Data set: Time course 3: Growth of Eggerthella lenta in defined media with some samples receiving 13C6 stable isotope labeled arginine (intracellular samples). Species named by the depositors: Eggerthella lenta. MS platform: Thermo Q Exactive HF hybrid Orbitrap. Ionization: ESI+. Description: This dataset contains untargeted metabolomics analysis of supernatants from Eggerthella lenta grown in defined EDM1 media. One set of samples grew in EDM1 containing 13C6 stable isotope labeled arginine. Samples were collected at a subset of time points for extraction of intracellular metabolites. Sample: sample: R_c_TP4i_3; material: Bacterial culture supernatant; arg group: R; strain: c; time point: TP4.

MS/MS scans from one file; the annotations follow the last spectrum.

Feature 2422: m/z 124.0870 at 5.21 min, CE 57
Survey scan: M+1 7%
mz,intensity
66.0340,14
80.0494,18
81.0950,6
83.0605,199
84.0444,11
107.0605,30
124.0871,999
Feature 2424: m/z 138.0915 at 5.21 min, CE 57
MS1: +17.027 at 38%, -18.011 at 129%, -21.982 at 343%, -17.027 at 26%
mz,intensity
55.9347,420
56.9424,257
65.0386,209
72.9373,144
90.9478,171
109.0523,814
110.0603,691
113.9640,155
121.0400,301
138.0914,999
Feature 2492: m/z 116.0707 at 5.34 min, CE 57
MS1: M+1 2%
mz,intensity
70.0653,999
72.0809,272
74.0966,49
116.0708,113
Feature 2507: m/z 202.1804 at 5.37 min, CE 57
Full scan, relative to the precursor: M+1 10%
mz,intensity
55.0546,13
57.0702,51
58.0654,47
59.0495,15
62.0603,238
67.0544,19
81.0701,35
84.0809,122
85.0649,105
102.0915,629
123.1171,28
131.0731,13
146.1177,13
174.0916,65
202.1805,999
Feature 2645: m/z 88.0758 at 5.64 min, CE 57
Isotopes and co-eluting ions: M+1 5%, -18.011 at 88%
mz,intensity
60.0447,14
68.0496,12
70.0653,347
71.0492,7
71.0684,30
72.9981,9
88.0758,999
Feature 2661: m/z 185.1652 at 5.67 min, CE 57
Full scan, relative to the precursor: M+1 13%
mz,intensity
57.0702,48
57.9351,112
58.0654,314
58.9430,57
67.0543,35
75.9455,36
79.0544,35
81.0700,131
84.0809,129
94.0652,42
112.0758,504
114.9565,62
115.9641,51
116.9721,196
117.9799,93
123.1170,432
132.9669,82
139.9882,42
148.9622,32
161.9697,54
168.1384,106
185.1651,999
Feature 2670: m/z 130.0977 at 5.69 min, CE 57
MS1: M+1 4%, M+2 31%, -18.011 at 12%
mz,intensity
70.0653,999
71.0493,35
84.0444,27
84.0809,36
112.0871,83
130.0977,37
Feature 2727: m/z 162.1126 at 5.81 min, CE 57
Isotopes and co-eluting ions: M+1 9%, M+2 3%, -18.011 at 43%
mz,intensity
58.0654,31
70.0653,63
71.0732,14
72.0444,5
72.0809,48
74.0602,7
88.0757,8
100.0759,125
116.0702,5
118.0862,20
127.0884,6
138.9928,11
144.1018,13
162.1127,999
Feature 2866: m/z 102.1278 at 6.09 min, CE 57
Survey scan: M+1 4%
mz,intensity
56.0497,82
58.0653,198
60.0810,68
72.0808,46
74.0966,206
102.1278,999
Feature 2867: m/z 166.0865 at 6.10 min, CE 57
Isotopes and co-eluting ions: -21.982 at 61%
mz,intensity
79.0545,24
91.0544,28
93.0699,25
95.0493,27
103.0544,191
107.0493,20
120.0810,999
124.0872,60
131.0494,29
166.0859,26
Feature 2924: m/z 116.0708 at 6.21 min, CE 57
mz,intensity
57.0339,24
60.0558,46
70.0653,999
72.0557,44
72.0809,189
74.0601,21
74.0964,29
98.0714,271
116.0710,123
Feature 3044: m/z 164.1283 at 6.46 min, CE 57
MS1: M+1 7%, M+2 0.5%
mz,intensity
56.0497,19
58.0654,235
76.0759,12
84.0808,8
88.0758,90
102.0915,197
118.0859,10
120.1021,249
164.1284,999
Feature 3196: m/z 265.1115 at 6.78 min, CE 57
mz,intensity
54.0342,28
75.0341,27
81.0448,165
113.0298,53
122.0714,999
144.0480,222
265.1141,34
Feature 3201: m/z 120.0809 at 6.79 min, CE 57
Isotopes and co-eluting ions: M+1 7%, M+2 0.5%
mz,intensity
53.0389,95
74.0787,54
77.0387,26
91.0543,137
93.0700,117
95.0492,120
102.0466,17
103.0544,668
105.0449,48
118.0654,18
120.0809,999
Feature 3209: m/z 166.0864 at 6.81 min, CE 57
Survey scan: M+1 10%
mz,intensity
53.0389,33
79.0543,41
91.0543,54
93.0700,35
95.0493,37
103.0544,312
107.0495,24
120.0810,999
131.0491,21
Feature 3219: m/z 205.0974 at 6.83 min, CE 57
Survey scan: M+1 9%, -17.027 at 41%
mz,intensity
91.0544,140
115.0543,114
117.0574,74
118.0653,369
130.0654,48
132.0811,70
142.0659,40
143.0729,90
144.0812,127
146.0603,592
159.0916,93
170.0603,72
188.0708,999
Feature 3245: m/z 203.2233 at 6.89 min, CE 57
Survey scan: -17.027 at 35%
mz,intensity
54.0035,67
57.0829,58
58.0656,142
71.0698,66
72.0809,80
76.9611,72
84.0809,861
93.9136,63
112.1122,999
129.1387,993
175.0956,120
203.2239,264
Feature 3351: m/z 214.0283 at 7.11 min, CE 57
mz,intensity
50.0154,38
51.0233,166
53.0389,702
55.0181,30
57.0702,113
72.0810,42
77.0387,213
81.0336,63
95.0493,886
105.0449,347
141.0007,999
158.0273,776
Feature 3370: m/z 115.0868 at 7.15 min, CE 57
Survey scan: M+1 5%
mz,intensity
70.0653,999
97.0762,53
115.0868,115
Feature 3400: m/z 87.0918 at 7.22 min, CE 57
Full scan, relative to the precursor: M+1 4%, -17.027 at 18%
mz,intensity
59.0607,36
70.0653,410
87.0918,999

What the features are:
2422 (124.0870): Ion formula C6H10N3+; adduct and structure open. Class: Diazines.
Peaks:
66.0340 C4H4N+
80.0494 C5H6N+
83.0605 C4H7N2+
107.0605 C6H7N2+
124.0871 precursor
2424 (138.0915): Ion C8H12NO+, likely [M+H]+ of C8H11NO; structure open.
Peaks:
65.0386 C5H5+
109.0523 C6H7NO+•
110.0603 C6H8NO+
138.0914 precursor
2492 (116.0707): C5H9NO2, seen as [M+H]+; assigned to Proline, O=C(O)C1CCCN1. Class: Carboxylic acids and derivatives.
Possible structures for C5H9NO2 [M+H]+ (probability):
Proline, O=C(O)C1CCCN1 (0.96)
something else (0.04)
Peaks:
70.0653 C4H8N+ pyrrolinium (proline/pyrrolidine immonium)
72.0809 C4H10N+
116.0708 precursor
2507 (202.1804): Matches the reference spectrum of 4-Hydroxy-1-(2-hydroxyethyl)-2,2,6,6-tetramethylpiperidine. Formula C11H23NO2, ion [M+H]+, structure CC1(C)CC(O)CC(C)(C)N1CCO.
Peaks:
55.0546 C4H7+
57.0702 C4H9+
58.0654 C3H8N+
59.0495 C3H7O+
62.0603 C2H8NO+
67.0544 C5H7+
81.0701 C6H9+
84.0809 C5H10N+ tetrahydropyridinium (piperidine type)
85.0649 C5H9O+
102.0915 C5H12NO+
123.1171 C9H15+
146.1177 C7H16NO2+
202.1805 precursor
2645 (88.0758): Ion C4H10NO+, likely [M+H]+ of C4H9NO; structure open.
Possible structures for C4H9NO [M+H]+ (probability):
4-Aminobutanal, NCCCC=O (0.13)
something else (0.87)
Peaks:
60.0447 C2H6NO+
70.0653 C4H8N+
88.0758 precursor
2661 (185.1652): Ion formula C10H21N2O+; adduct and structure open.
Peaks:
57.0702 C4H9+
58.0654 C3H8N+
67.0543 C5H7+
79.0544 C6H7+
81.0700 C6H9+
84.0809 C5H10N+
94.0652 C6H8N+
112.0758 C6H10NO+
123.1170 C9H15+
168.1384 C10H18NO+
185.1651 precursor
2670 (130.0977): Ion C5H12N3O+, likely [M+H]+ of C5H11N3O; structure open.
Possible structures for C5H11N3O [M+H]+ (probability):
4-guanidinobutanal, N=C(N)NCCCC=O (0.26)
2-hydroxypyrrolidine-1-carboximidamide, N=C(N)N1CCCC1O (0.15)
something else (0.59)
Peaks:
70.0653 C4H8N+
112.0871 C5H10N3+
130.0977 precursor
2727 (162.1126): Ion formula C7H16NO3+; adduct and structure open.
Peaks:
58.0654 C3H8N+
70.0653 C4H8N+
72.0444 C3H6NO+
72.0809 C4H10N+
74.0602 C3H8NO+
88.0757 C4H10NO+
100.0759 C5H10NO+
116.0702 C5H10NO2+
118.0862 C5H12NO2+
144.1018 C7H14NO2+
162.1127 precursor
2866 (102.1278): Ion formula C6H16N+; adduct and structure open. Class: Organonitrogen compounds.
Peaks:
58.0653 C3H8N+
60.0810 C3H10N+
72.0808 C4H10N+
74.0966 C4H12N+
102.1278 precursor
2867 (166.0865): Putatively Phenylalanine (C9H11NO2, [M+H]+): NC(Cc1ccccc1)C(=O)O. Class: Carboxylic acids and derivatives.
Peaks:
79.0545 C6H7+
91.0544 C7H7+
93.0699 C7H9+
103.0544 C8H7+
107.0493 C7H7O+
120.0810 C8H10N+
131.0494 C9H7O+
166.0859 precursor
2924 (116.0708): C5H9NO2, seen as [M+H]+; assigned to Proline, O=C(O)C1CCCN1. Class: Carboxylic acids and derivatives.
Possible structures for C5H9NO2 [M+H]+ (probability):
Proline, O=C(O)C1CCCN1 (0.91)
something else (0.09)
Peaks:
70.0653 C4H8N+ pyrrolinium (proline/pyrrolidine immonium)
72.0809 C4H10N+
116.0710 precursor
3044 (164.1283): Ion formula C7H18NO3+; adduct and structure open. Class: Organonitrogen compounds.
Peaks:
56.0497 C3H6N+
58.0654 C3H8N+
76.0759 C3H10NO+
88.0758 C4H10NO+
102.0915 C5H12NO+
120.1021 C5H14NO2+
164.1284 precursor
3196 (265.1115): Thiamine, C12H17N4OS, [M]+, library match (level 2). SMILES Cc1ncc(C[n+]2csc(CCO)c2C)c(=N)[nH]1. Belongs to Organoheterocyclic compounds > Diazines.
Peaks:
54.0342 C3H4N+
81.0448 C4H5N2+
122.0714 C6H8N3+ (*Cc1cnc(C)[nH]c1=N)
144.0480 C6H10NOS+
265.1141 precursor
3201 (120.0809): Ion formula C8H10N+; adduct and structure open. Possibly formed in the source.
Peaks:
53.0389 C4H5+
91.0543 C7H7+
93.0700 C7H9+
103.0544 C8H7+
120.0809 precursor
3209 (166.0864): Level 2: Phenylalanine | C9H11NO2 | [M+H]+ | c1cccc(CC(N)C(=O)O)c1. Class: Carboxylic acids and derivatives.
Peaks:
53.0389 C4H5+
79.0543 C6H7+ (*c1ccccc1)
91.0543 C7H7+ benzyl/tropylium
93.0700 C7H9+ (*Cc1ccccc1)
95.0493 C6H7O+
103.0544 C8H7+
107.0495 C7H7O+
120.0810 C8H10N+ phenylalanine immonium
3219 (205.0974): Level 2: Tryptophan | C11H12N2O2 | [M+H]+ | NC(Cc1c[nH]c2ccccc12)C(=O)O. Belongs to Organoheterocyclic compounds > Indoles and derivatives.
Peaks:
91.0544 C7H7+
115.0543 C9H7+
118.0653 C8H8N+ (*c1c[nH]c2ccccc12)
130.0654 C9H8N+ indolylmethyl (quinolinium)
132.0811 C9H10N+ (*Cc1c[nH]c2ccccc12)
142.0659 C10H8N+
144.0812 C10H10N+
146.0603 C9H8NO+
159.0916 C10H11N2+ tryptophan immonium
170.0603 C11H8NO+
188.0708 C11H10NO2+
3245 (203.2233): C10H26N4, seen as [M+H]+. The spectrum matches Spermine, C(CCN)NCCCCNCCCN (MSI level 2). Class: Organic nitrogen compounds > Organonitrogen compounds.
Peaks:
58.0656 C3H8N+
72.0809 C4H10N+
84.0809 C5H10N+
129.1387 C7H17N2+ (*CCCCNCCCN)
203.2239 precursor
3351 (214.0283): Ion C7H8N3O3S+, likely [M+H]+ of C7H7N3O3S; structure open.
Possible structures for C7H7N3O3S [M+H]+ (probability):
N=NC(=O)NS(=O)(=O)c1ccccc1 (in silico) (0.09)
benzenesulfonyliminourea, NC(=O)N=NS(=O)(=O)c1ccccc1 (0.07)
something else (0.84)
Peaks:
51.0233 C4H3+
53.0389 C4H5+
77.0387 C6H5+
81.0336 C5H5O+
95.0493 C6H7O+
105.0449 C6H5N2+
141.0007 C6H5O2S+
158.0273 C6H8NO2S+
3370 (115.0868): Ion formula C5H11N2O+; adduct and structure open. Class: Carboxylic acids and derivatives.
Possible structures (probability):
3-aminopiperidin-2-one, NC1CCCNC1=O as [M+H]+ (0.34)
Ornithine, NCCCC(N)C(=O)O as [M+H-H2O]+ (0.28)
prolinamide, NC(=O)C1CCCN1 as [M+H]+ (0.07)
something else (0.31)
Peaks:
70.0653 C4H8N+
97.0762 C5H9N2+
115.0868 precursor
3400 (87.0918): Ion C4H11N2+, likely [M+H]+ of C4H10N2; structure open.
Possible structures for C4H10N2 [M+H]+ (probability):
Piperazine, C1CNCCN1 (0.18)
pyrrolidin-3-amine, NC1CCNC1 (0.12)
butanimidamide, CCCC(=N)N (0.04)
something else (0.66)
Peaks:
59.0607 C2H7N2+
70.0653 C4H8N+
87.0918 precursor
